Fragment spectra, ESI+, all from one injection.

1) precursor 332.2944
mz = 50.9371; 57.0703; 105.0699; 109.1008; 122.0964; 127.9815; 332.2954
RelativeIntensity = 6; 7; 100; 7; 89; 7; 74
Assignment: Likely formula C22H37NO ([M+H]+, ion C22H38NO+). Likely class: Fatty Acyls. RT 8.0 min.
Ranked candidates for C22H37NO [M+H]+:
- phenylethylamide 331, CCCCCCCCCCCCCC(=O)NCCc1ccccc1, p=0.30
- something else, p=0.70
Peaks:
- m/z 57.0703 C4H9+
- m/z 105.0699 C8H9+
- m/z 109.1008 C8H13+
- m/z 122.0964 C8H12N+
- m/z 332.2954 C22H38NO+ (precursor)

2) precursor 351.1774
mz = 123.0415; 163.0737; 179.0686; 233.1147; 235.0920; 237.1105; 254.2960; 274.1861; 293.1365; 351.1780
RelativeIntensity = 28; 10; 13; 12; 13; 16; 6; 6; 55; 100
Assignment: Likely formula C17H28O6 ([M+Na]+, ion C17H28NaO6+). RT 8.2 min.
Ranked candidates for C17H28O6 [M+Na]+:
- CC(=O)OC1C2OC(C)(C)OC2CCC12OC(C)(C)OC2(C)C, p=0.12
- CC(C)C=CC1(O)C(C2COC(C)(C)O2)OC2OC(C)(C)OC21, p=0.05
- something else, p=0.83
Peaks:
- m/z 123.0415 C5H8NaO2+
- m/z 163.0737 C8H12NaO2+ (C9H16O4 lost)
- m/z 179.0686 C8H12NaO3+ (C9H16O3 lost)
- m/z 233.1147 C12H18NaO3+ (C5H10O3 lost)
- m/z 237.1105 C11H18NaO4+ (C6H10O2 lost)
- m/z 293.1365 C14H22NaO5+ (C3H6O lost)
- m/z 351.1780 C17H28NaO6+ (precursor)

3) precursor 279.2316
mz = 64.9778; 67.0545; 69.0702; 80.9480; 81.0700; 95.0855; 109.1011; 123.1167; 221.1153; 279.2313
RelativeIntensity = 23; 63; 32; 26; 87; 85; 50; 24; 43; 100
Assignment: Ion formula C18H31O2+; adduct and structure open. Likely class: Fatty Acyls. RT 7.7 min.
Peaks:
- m/z 67.0545 C5H7+
- m/z 69.0702 C5H9+
- m/z 81.0700 C6H9+ (C12H22O2 lost)
- m/z 95.0855 C7H11+ (C11H20O2 lost)
- m/z 109.1011 C8H13+ (C10H18O2 lost)
- m/z 123.1167 C9H15+ (C9H16O2 lost)
- m/z 279.2313 C18H31O2+ (precursor)

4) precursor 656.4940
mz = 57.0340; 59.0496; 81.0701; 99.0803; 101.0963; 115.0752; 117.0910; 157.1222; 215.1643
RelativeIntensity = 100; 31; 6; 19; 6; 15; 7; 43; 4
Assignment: Likely formula C33H66O11 ([M+NH4]+, ion C33H70NO11+). RT 6.6 min.
Ranked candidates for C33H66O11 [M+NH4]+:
- C=CCOCC(C)OCC(C)OCC(C)OCC(C)OCC(C)OCC(C)OCC(C)OCC(C)OCC(C)OCC(C)O (in silico), p=0.10
- C=CCOC(C)COC(C)COC(C)COC(C)COC(C)COC(C)COC(C)COC(C)COC(C)COC(C)CO (in silico), p=0.08
- CCC(C)(C)C(=O)OCC(C)OCC(C)OCC(C)OCC(C)OCC(C)OCC(C)OCC(C)OCC(C)OCC(C)O, p=0.03
- C=CCOCCCOCCCOCCCOCCCOCCCOCCCOCCCOCCCOCCCOCC(C)O, p=0.03
- something else, p=0.76
Peaks:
- m/z 57.0340 C3H5O+
- m/z 59.0496 C3H7O+
- m/z 81.0701 C6H9+
- m/z 99.0803 C6H11O+
- m/z 101.0963 C6H13O+
- m/z 115.0752 C6H11O2+
- m/z 117.0910 C6H13O2+
- m/z 157.1222 C9H17O2+
- m/z 215.1643 C12H23O3+

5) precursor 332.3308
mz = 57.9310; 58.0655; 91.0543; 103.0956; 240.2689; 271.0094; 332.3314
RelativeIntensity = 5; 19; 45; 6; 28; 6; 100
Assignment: Benzyl-dimethyl-tetradecylammonium, CCCCCCCCCCCCCC[N+](C)(C)Cc1ccccc1 or a close isomer (C23H42N, [M]+). RT 7.0 min.
Ranked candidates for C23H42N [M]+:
- Benzyl-dimethyl-tetradecylammonium, CCCCCCCCCCCCCC[N+](C)(C)Cc1ccccc1, p=0.95
- something else, p=0.05
Peaks:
- m/z 58.0655 C3H8N+
- m/z 91.0543 C7H7+
- m/z 240.2689 C16H34N+ (C7H8 lost)
- m/z 332.3314 C23H42N+ (precursor)

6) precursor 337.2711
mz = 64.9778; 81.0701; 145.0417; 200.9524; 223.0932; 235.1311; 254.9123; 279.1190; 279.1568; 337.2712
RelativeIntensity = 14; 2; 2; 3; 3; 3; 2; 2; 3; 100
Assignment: No confident match or formula. RT 7.8 min.

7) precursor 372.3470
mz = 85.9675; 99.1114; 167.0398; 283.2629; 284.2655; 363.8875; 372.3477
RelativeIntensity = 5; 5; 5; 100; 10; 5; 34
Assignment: Ion formula C22H46NO3+; adduct and structure open. RT 7.0 min.
Peaks:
- m/z 283.2629 C18H35O2+ (C4H11NO lost)
- m/z 372.3477 C22H46NO3+ (precursor)

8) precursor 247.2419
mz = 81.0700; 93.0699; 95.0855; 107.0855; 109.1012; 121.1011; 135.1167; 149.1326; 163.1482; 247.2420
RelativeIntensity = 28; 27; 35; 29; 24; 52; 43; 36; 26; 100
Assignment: Ion formula C18H31+; adduct and structure open. RT 6.8 min.
Peaks:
- m/z 81.0700 C6H9+ (C12H22 lost)
- m/z 93.0699 C7H9+ (C11H22 lost)
- m/z 95.0855 C7H11+ (C11H20 lost)
- m/z 107.0855 C8H11+ (C10H20 lost)
- m/z 109.1012 C8H13+ (C10H18 lost)
- m/z 121.1011 C9H13+ (C9H18 lost)
- m/z 135.1167 C10H15+ (C8H16 lost)
- m/z 149.1326 C11H17+ (C7H14 lost)
- m/z 163.1482 C12H19+ (C6H12 lost)
- m/z 247.2420 C18H31+ (precursor)

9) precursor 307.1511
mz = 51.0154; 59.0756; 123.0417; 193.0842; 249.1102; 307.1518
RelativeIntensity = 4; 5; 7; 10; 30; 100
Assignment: Ion formula C15H24NaO5+; adduct and structure open. RT 9.1 min.
Peaks:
- m/z 123.0417 C5H8NaO2+ (C10H16O3 lost)
- m/z 193.0842 C9H14NaO3+ (C6H10O2 lost)
- m/z 249.1102 C12H18NaO4+ (C3H6O lost)
- m/z 307.1518 C15H24NaO5+ (precursor)

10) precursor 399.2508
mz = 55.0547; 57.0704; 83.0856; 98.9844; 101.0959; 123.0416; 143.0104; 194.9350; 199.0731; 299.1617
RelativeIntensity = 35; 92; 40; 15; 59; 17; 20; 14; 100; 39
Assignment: Ion formula C18H40O7P+; adduct and structure open. Likely class: Organic phosphoric acids and derivatives. RT 6.5 min.
Peaks:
- m/z 55.0547 C4H7+
- m/z 57.0704 C4H9+
- m/z 83.0856 C6H11+
- m/z 98.9844 H4O4P+
- m/z 101.0959 C6H13O+
- m/z 143.0104 C2H8O5P+
- m/z 199.0731 C6H16O5P+
- m/z 299.1617 C12H28O6P+ (C6H12O lost)

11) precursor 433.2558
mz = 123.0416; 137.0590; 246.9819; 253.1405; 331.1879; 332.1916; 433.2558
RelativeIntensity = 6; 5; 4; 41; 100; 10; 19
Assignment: Likely formula C23H38O6 ([M+Na]+, ion C23H38NaO6+). RT 7.6 min.
Ranked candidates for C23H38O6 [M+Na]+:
- CCC(C)C(=O)OC1CCCC2C=CC(C)C(CCC(O)CC(O)CC(=O)O)C21, p=0.19
- CCC(C)C(=O)OC1CC(C)CC2C=CCC(CCC(O)CC(O)CC(=O)O)C21, p=0.09
- CCC(C)C(=O)OC1CC(O)CC2CCC(C)C(CCC3CC(O)CC(=O)O3)C21, p=0.08
- something else, p=0.64
Peaks:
- m/z 123.0416 C5H8NaO2+
- m/z 137.0590 C8H9O2+
- m/z 253.1405 C12H22NaO4+ (C11H16O2 lost)
- m/z 331.1879 C18H28NaO4+ (C5H10O2 lost)
- m/z 433.2558 C23H38NaO6+ (precursor)

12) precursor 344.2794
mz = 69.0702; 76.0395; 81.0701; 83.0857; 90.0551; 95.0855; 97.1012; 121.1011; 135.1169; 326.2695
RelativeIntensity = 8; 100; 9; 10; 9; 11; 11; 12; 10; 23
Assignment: Ion formula C19H38NO4+; adduct and structure open. RT 6.7 min.
Peaks:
- m/z 69.0702 C5H9+
- m/z 76.0395 C2H6NO2+
- m/z 81.0701 C6H9+
- m/z 83.0857 C6H11+
- m/z 90.0551 C3H8NO2+
- m/z 95.0855 C7H11+
- m/z 97.1012 C7H13+
- m/z 121.1011 C9H13+
- m/z 135.1169 C10H15+
- m/z 326.2695 C19H36NO3+ (H2O lost)

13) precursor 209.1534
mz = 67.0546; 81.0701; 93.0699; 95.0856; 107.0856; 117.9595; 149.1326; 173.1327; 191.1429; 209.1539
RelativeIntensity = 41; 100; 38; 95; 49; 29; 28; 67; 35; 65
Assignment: Ion formula C13H21O2+; adduct and structure open. RT 8.1 min.
Peaks:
- m/z 67.0546 C5H7+ (C8H14O2 lost)
- m/z 81.0701 C6H9+ (C7H12O2 lost)
- m/z 93.0699 C7H9+ (C6H12O2 lost)
- m/z 95.0856 C7H11+ (C6H10O2 lost)
- m/z 107.0856 C8H11+ (C5H10O2 lost)
- m/z 149.1326 C11H17+ (C2H4O2 lost)
- m/z 173.1327 C13H17+ (2 H2O lost)
- m/z 191.1429 C13H19O+ (H2O lost)
- m/z 209.1539 C13H21O2+ (precursor)

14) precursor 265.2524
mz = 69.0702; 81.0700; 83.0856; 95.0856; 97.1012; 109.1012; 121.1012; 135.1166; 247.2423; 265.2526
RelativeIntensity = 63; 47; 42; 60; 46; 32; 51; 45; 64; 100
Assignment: Ion formula C18H33O+; adduct and structure open. RT 7.8 min.
Peaks:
- m/z 69.0702 C5H9+ (C13H24O lost)
- m/z 81.0700 C6H9+ (C12H24O lost)
- m/z 83.0856 C6H11+ (C12H22O lost)
- m/z 95.0856 C7H11+ (C11H22O lost)
- m/z 97.1012 C7H13+ (C11H20O lost)
- m/z 109.1012 C8H13+ (C10H20O lost)
- m/z 121.1012 C9H13+ (C9H20O lost)
- m/z 135.1166 C10H15+ (C8H18O lost)
- m/z 247.2423 C18H31+ (H2O lost)
- m/z 265.2526 C18H33O+ (precursor)

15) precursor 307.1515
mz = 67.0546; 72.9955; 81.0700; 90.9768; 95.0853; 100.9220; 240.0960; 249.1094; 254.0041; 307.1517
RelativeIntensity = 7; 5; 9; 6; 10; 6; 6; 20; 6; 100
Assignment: Ion formula C15H24NaO5+; adduct and structure open. RT 7.5 min.
Peaks:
- m/z 67.0546 C5H7+
- m/z 81.0700 C6H9+
- m/z 95.0853 C7H11+
- m/z 249.1094 C12H18NaO4+ (C3H6O lost)
- m/z 307.1517 C15H24NaO5+ (precursor)

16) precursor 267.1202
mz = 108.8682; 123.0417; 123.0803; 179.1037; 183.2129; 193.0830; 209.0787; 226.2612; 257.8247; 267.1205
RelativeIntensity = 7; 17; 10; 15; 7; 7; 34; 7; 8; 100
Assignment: Ion formula C12H20NaO5+; adduct and structure open. RT 6.5 min.
Peaks:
- m/z 123.0417 C5H8NaO2+ (C7H12O3 lost)
- m/z 123.0803 C8H11O+ (C4H9NaO4 lost)
- m/z 179.1037 C9H16NaO2+ (C3H4O3 lost)
- m/z 193.0830 C9H14NaO3+ (C3H6O2 lost)
- m/z 209.0787 C9H14NaO4+ (C3H6O lost)
- m/z 267.1205 C12H20NaO5+ (precursor)

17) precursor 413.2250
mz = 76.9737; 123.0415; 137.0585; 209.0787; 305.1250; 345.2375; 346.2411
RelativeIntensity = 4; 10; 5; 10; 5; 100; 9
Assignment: Unassigned. RT 6.8 min.

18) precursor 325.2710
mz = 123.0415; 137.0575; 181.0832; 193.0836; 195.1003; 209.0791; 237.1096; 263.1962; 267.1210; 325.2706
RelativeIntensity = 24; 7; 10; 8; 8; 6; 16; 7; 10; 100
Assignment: No annotation. RT 6.7 min.

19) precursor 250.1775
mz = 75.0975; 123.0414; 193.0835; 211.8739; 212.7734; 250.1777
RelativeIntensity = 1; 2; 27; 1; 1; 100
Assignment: Not annotated. RT 8.1 min.

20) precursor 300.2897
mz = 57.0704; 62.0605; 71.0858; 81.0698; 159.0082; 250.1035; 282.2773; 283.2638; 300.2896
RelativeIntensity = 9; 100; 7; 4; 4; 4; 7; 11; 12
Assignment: [M+H]+ of Palmitoylethanolamide (C18H37NO2); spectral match. CCCCCCCCCCCCCCCC(=O)NCCO The spectrum does not place double bonds or branches. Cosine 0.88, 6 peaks. RT 7.2 min.
Peaks:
- m/z 57.0704 C4H9+
- m/z 62.0605 C2H8NO+
- m/z 71.0858 C5H11+
- m/z 81.0698 C6H9+
- m/z 283.2638 C18H35O2+ (NH3 lost)
- m/z 300.2896 C18H38NO2+ (precursor)

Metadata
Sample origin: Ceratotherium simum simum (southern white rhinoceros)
Acquired on: Q Exactive
Health: healthy
Latitude and longitude as deposited: 32.88 N, 117.23 W
Extract: methanol-water (1:1)
Material: feces
Sex: female
Method: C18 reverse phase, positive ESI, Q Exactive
Setting: zoo
Title: SD Zoo - Rhino fecal samples 2019
